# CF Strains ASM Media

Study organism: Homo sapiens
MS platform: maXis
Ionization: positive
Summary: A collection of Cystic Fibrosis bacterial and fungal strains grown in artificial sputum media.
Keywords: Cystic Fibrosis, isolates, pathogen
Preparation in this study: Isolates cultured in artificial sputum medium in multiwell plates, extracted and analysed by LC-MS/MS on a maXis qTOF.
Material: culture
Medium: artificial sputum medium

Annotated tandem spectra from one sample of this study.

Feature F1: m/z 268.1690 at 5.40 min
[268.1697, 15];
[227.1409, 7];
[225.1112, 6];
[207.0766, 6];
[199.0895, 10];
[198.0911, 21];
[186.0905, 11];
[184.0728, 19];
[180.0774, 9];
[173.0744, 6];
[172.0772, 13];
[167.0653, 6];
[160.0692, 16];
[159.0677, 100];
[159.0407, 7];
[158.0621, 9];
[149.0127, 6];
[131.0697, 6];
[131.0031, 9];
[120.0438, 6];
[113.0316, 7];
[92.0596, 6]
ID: Ion C18H22NO+, likely [M+H]+ of C18H21NO; structure open. Likely class: Quinolines and derivatives.
Ranked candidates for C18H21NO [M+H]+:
- 2-nona-3,6-dienyl-1H-quinolin-4-one, CCC=CCC=CCCc1cc(=O)c2ccccc2[nH]1: 0.06
- CCCC(C)=C1CC1c1[nH]c2ccccc2c(=O)c1C: 0.04
- something else: 0.90

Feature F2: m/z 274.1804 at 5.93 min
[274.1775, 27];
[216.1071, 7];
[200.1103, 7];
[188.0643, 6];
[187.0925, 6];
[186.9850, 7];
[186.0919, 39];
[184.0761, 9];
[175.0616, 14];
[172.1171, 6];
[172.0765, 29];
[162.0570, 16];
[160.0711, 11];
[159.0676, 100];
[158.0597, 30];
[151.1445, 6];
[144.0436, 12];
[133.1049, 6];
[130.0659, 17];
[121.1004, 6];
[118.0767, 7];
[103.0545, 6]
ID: Ion C17H24NO2+, likely [M+H]+ of C17H23NO2; structure open. Likely class: Quinolines and derivatives.
Ranked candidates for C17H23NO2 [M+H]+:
- 2-n-octyl-4-hydroxyquinoline N-oxide, CCCCCCCCc1cc(O)c2ccccc2[n+]1[O-]: 0.23
- 2-heptyl-1-methoxy-4(1H)-quinolinone, CCCCCCCc1cc(=O)c2ccccc2n1OC: 0.03
- something else: 0.74

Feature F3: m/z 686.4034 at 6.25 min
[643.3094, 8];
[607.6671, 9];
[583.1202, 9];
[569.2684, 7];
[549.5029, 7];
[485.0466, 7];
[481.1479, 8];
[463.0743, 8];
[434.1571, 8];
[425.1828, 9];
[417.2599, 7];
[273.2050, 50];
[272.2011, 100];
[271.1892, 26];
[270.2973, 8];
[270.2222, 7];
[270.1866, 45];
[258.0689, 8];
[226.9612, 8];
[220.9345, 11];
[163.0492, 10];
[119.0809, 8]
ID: No annotation.

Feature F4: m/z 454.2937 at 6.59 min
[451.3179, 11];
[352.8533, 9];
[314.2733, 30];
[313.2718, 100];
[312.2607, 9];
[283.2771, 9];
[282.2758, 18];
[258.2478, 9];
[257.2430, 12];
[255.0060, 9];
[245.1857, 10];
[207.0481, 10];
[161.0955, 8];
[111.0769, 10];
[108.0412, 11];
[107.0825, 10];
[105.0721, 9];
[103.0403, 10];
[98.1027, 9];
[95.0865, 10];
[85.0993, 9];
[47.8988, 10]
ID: Lipid: LPE 16:0 (C21H44NO7P, [M+H]+). The spectrum gives chain length, not branching or attachment site.

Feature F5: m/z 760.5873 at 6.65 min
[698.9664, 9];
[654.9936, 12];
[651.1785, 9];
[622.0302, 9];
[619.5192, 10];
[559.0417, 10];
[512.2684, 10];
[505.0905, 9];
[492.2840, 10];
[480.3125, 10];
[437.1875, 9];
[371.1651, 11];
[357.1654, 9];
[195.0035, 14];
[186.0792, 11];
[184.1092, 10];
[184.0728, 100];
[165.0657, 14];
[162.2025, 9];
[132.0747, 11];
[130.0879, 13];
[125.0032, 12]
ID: [M+H]+ of PC 34:1, C42H82NO8P (rule-based lipid annotation).

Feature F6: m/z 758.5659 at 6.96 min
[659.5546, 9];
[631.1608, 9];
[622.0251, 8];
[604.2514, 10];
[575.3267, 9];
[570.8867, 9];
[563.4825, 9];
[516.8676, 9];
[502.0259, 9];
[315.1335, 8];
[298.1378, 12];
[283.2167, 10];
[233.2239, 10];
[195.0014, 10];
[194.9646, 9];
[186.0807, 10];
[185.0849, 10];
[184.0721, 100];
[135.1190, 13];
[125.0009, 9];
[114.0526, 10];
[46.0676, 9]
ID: Assigned ions: 315.1335 C15H24O5P+, 184.0721 C5H15NO4P+, 125.0009 C2H6O4P+. Fragments are those of a phosphatidylcholine. Mass fits PC 34:2, C42H80NO8P, as [M+H]+.

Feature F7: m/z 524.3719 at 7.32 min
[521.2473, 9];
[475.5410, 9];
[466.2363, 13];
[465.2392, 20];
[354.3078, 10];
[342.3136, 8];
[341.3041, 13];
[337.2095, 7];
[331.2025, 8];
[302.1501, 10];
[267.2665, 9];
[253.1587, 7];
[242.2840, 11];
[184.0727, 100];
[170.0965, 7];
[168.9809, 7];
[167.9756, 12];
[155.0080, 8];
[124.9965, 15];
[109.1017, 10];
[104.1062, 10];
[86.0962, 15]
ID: lysophosphatidylcholine; LPC 18:0; C26H54NO7P; [M+H]+.

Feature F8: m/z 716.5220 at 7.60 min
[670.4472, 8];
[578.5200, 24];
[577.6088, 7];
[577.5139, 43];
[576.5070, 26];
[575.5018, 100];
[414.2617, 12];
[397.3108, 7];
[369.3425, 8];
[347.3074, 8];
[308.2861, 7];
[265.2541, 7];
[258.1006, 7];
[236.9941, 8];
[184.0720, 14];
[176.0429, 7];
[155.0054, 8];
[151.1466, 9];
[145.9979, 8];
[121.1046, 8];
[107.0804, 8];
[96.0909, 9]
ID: Fragments: 575.5018 C37H67O4+, 414.2617 C18H41NO7P+, 236.9941 C10H6O5P+, 184.0720 C5H15NO4P+. Ion formula C39H75NO8P+; adduct and structure open. Likely class: Glycerophospholipids.

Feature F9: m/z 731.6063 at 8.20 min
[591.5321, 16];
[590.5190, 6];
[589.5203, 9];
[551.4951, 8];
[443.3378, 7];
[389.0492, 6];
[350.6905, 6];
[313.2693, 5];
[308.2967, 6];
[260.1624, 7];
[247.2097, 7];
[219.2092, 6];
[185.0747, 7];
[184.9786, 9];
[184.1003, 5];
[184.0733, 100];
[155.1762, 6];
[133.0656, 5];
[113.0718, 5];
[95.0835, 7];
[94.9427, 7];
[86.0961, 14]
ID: Assigned ions: 308.2967 C20H38NO+, 219.2092 C16H27+, 184.0733 C5H15NO4P+, 86.0961 C5H12N+. SM 36:1;O2, C41H83N2O6P, [M+H]+; sphingomyelin by its class-specific fragments. Sum composition; the individual chains are not resolved.

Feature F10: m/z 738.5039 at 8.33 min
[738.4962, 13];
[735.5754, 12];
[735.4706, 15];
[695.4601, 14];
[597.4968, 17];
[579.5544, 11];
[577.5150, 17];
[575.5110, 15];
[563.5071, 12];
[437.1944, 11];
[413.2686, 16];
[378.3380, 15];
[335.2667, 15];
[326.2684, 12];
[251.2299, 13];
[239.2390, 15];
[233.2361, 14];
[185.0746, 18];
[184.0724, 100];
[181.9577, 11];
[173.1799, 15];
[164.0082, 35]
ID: Ion formula C39H74NNaO8P+; adduct and structure open. Likely class: Glycerophospholipids. Another ion of the same compound would help confirm this.

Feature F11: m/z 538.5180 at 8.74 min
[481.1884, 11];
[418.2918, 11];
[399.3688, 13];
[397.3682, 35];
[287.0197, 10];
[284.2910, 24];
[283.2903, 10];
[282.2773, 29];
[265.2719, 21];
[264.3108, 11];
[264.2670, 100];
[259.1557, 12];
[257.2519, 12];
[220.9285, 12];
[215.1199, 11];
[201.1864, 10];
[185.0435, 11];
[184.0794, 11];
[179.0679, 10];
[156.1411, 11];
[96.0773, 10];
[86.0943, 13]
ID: Fragments: 397.3682 C25H49O3+, 264.2670 C18H34N+. Fragments are those of a ceramide. Mass fits Cer 18:1;O2/16:0, C34H67NO3, as [M+H]+. Double-bond positions are not determined.

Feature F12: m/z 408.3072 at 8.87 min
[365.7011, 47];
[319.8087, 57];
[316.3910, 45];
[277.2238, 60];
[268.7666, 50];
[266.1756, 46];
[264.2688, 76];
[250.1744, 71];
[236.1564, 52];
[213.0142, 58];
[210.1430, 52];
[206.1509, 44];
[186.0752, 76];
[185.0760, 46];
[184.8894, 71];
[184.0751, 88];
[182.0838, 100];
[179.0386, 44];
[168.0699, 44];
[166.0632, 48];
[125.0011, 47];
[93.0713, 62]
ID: Not annotated.

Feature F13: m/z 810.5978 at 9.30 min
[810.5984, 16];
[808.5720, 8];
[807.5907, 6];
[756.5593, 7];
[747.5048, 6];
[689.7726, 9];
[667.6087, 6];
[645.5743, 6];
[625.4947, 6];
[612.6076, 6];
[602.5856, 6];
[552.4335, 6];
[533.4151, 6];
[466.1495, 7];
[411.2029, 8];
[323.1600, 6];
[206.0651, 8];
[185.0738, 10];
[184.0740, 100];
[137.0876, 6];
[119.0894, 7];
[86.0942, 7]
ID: PC 38:4, C46H84NO8P, [M+H]+; phosphatidylcholine by its class-specific fragments.

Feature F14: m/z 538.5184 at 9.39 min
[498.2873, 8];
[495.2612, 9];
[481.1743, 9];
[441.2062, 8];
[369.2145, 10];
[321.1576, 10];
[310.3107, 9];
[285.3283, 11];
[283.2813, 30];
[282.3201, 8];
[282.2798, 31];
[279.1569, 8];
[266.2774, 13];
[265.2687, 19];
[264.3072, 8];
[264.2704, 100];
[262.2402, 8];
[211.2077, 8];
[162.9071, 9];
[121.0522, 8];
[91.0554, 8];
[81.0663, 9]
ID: Lipid: Cer 18:1;O2/16:0 (C34H67NO3, [M+H]+). Double-bond positions are not determined.

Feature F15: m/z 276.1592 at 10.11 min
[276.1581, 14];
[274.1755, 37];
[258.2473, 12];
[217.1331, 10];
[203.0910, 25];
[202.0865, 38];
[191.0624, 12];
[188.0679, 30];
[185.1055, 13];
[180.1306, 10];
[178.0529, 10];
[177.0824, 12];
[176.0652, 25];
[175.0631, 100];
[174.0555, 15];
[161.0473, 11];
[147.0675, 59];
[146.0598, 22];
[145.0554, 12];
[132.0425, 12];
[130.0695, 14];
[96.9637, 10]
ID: Ion C16H22NO3+, likely [M+H]+ of C16H21NO3; structure open.
Ranked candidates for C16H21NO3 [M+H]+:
- 3-hydroxy-2-(7-hydroxyheptyl)-1H-quinolin-4-one, OCCCCCCCc1nc2ccccc2c(O)c1O (in silico): 0.11
- something else: 0.89

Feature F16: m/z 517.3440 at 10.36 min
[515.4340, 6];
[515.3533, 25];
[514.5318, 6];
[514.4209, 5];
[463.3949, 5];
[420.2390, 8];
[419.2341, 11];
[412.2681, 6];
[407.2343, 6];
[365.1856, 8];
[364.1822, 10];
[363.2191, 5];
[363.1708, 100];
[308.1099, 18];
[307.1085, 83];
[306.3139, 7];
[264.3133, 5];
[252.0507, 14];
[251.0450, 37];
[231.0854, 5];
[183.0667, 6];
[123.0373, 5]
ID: Ion C31H50O4P+, likely [M+H]+ of C31H49O4P; structure open. Likely class: Organic phosphoric acids and derivatives.
Ranked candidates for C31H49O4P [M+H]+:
- CC(C)OP(=O)(Oc1ccc(C(C)(C)C)cc1C(C)(C)C)Oc1ccc(C(C)(C)C)cc1C(C)(C)C (in silico): 0.14
- CCCOP(=O)(Oc1ccc(C(C)(C)C)cc1C(C)(C)C)Oc1ccc(C(C)(C)C)cc1C(C)(C)C (in silico): 0.06
- something else: 0.80

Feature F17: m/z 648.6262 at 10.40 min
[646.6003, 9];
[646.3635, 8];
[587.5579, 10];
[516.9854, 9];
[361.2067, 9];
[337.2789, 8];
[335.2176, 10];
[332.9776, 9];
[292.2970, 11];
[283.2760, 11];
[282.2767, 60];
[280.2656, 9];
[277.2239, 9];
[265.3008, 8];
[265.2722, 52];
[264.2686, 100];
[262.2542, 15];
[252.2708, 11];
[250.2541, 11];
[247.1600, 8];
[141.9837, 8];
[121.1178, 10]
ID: Main product ions: 264.2686 C18H34N+, 262.2542 C18H32N+, 252.2708 C17H34N+, 250.2541 C17H32N+. Fragments are those of a ceramide. Mass fits Cer 18:1;O2/24:1, C42H81NO3, as [M+H]+. Double-bond positions are not determined.

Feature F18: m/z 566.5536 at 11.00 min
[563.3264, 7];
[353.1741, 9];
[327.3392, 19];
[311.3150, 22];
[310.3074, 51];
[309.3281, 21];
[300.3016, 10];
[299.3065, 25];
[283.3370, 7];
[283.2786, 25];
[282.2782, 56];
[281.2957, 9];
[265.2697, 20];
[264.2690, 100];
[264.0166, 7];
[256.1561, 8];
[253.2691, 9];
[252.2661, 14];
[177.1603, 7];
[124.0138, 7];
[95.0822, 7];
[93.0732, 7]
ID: Fragments are those of a ceramide. Mass fits Cer 18:1;O2/18:0, C36H71NO3, as [M+H]+.

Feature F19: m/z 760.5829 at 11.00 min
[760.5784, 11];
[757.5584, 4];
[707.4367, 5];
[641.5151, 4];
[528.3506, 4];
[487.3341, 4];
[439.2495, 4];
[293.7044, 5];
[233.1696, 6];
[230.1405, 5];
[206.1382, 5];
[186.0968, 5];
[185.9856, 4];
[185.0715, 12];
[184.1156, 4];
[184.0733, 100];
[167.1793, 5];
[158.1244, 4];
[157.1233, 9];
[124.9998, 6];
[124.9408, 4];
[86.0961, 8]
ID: Peaks explained: 206.1382 C9H20NO4+, 184.0733 C5H15NO4P+, 167.1793 C12H23+, 157.1233 C9H17O2+, 124.9998 C2H6O4P+, 86.0961 C5H12N+. Fragments are those of a phosphatidylcholine. Mass fits PC 34:1, C42H82NO8P, as [M+H]+.

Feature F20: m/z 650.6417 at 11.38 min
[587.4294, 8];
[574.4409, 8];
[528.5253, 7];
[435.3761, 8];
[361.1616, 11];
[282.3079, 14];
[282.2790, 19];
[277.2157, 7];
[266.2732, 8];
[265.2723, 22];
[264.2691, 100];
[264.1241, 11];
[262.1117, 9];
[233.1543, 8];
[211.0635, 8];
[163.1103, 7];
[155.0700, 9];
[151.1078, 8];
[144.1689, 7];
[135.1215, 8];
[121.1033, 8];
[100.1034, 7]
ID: Lipid: Cer 18:1;O2/24:0 (C42H83NO3, [M+H]+).

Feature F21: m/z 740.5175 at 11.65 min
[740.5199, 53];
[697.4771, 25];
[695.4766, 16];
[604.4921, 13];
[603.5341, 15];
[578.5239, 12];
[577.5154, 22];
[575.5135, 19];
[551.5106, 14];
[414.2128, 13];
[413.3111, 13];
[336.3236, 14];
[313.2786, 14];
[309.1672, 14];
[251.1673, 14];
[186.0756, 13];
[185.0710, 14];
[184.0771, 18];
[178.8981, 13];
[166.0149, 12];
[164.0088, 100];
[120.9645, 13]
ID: Unknown.

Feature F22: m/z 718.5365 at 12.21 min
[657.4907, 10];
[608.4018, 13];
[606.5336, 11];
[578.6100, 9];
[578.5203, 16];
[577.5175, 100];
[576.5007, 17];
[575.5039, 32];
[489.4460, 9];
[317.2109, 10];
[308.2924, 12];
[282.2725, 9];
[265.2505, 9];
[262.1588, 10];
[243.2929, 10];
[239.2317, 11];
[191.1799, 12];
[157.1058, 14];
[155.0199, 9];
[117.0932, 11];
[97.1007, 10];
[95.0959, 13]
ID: Level 3: PE 34:1 | C39H76NO8P | [M+H]+.

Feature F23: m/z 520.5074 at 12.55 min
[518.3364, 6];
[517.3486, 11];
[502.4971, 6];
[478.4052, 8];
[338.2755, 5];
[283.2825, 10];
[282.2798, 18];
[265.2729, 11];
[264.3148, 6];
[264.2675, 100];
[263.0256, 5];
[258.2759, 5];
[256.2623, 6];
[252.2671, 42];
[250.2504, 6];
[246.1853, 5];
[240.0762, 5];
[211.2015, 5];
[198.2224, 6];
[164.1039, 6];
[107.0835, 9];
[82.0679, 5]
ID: Main product ions: 264.2675 C18H34N+, 252.2671 C17H34N+. ceramide; Cer 18:1;O2/16:0; C34H67NO3; [M+H-H2O]+.

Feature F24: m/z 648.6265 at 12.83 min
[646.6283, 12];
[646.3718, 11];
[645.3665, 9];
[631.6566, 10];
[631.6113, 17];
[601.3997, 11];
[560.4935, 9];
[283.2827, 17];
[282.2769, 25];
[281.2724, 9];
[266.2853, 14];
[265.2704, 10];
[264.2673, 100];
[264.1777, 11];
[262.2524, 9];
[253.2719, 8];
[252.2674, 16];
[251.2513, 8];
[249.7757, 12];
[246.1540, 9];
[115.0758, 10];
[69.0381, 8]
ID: Level 3: Cer 18:1;O2/24:1 | C42H81NO3 | [M+H]+.
